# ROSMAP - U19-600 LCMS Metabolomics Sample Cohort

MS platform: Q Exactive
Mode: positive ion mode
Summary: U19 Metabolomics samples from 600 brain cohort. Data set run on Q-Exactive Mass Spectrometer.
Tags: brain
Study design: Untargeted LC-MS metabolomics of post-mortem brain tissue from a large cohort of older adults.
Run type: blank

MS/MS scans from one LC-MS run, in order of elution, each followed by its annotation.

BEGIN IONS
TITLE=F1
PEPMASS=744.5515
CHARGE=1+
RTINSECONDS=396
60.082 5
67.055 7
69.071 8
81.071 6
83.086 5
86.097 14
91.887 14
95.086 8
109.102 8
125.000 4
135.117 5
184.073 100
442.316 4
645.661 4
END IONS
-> Ion formula C41H79NO8P+; adduct and structure open. Likely class: Glycerophospholipids. (p = 0.99)

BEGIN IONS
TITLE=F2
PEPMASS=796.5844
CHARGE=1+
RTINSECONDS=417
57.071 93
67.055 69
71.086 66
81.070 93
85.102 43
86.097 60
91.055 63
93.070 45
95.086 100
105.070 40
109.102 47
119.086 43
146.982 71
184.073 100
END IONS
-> Ion formula C45H83NO8P+; adduct and structure open. Likely class: Glycerophospholipids. (p = 0.99)

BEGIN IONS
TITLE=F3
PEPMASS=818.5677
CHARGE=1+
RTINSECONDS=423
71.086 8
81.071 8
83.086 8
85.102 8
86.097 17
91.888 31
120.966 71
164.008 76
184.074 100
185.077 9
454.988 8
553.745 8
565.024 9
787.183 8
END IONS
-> Ion formula C45H82NNaO8P+; adduct and structure open. Likely class: Glycerophospholipids. This ion alone may not settle the call. (p = 0.95)

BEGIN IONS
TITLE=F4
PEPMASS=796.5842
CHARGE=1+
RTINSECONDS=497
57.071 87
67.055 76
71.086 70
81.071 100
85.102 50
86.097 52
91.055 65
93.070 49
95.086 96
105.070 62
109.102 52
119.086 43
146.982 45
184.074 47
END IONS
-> Ion formula C45H83NO8P+; adduct and structure open. Likely class: Glycerophospholipids. (p = 0.99)
